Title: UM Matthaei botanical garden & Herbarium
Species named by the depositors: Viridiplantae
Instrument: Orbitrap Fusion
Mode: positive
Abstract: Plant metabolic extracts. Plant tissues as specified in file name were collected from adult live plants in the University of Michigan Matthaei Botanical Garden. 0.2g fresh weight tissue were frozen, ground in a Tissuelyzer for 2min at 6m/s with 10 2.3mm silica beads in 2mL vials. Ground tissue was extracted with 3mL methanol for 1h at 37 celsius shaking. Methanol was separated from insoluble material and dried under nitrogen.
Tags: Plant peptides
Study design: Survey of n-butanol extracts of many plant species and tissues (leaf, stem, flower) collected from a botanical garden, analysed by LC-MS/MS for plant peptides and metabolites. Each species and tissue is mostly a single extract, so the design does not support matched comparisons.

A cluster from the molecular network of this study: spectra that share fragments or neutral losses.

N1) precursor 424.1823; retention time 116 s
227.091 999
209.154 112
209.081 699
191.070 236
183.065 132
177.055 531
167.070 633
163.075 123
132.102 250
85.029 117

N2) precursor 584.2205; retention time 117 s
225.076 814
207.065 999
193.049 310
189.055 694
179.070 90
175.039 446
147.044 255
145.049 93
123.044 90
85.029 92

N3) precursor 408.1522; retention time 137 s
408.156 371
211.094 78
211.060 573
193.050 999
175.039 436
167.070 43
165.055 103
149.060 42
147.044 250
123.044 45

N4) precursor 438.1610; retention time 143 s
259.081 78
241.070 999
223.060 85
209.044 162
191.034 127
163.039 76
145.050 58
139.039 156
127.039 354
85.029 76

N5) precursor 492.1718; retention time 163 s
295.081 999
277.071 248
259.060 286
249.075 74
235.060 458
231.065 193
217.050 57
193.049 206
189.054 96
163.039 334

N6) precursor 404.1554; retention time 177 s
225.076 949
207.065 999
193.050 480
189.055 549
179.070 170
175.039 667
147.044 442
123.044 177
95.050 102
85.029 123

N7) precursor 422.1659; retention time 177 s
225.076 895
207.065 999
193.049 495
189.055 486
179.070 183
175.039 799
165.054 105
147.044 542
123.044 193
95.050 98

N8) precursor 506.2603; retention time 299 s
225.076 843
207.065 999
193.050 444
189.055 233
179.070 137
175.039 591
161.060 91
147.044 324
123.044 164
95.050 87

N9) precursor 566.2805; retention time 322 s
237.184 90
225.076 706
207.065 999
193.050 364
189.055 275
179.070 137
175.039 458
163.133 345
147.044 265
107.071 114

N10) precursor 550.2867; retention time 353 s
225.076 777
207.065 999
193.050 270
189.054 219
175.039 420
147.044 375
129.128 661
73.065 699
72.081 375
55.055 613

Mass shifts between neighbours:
N6 to N7: +18.010, +H2O
N7 to N8: +84.094, +C6H12
N7 to N2: +162.055, +C6H10O5
N3 to N7: +14.014, +CH2
N7 to N4: +15.995, +O
N7 to N1: +2.016, +H2
N7 to N5: +70.006, +C3H2O2
N7 to N10: +128.121, +C8H16O
N6 to N9: +162.125, +C8H18O3

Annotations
N7: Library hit: gardenoside; C17H24O11; [M+NH4]+; COC(=O)C1=COC(OC2OC(CO)C(O)C(O)C2O)C2C1C=CC2(O)CO. Could also be Feretoside (COC(=O)C1=COC(OC2OC(CO)C(O)C(O)C2O)C2C(CO)=CC(O)C12).
N6: C17H26NO10+; most likely C17H22O10 as [M+NH4]+. No structure assigned. Class: Prenol lipids.
N8: C23H40NO11+; most likely C23H36O11 as [M+NH4]+. No structure assigned. Estimated probability 0.99.
N2: C23H38NO16+; most likely C23H34O16 as [M+NH4]+. No structure assigned.
N3: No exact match. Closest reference: Theviridoside, COC(=O)C1=COC(OC2OC(CO)C(O)C(O)C2O)C2C(CO)=CCC12O ([M+NH4]+ 422.1657), shifted by -14.0157 (-CH2). Ion C16H26NO11+, neutral C16H22O11. The formula is firmer than the structure.
N4: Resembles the [M+NH4]+ spectrum of Morroniside (COC(=O)C1=COC(OC2OC(CO)C(O)C(O)C2O)C2C(C)OC(O)CC12, m/z 424.1813); the precursor differs by +O -H2. Ion C17H28NO12+, neutral C17H24O12. The formula is firmer than the structure.
N1: Composition C17H30NO11+; not identified further. Estimated probability 1.00.
N5: C20H30NO13+; most likely C20H26O13 as [M+NH4]+. No structure assigned. Estimated probability 0.99.
N10: Composition C25H44NO12+; not identified further.
N9: C25H44NO13+; most likely C25H40O13 as [M+NH4]+. No structure assigned. Estimated probability 0.99.
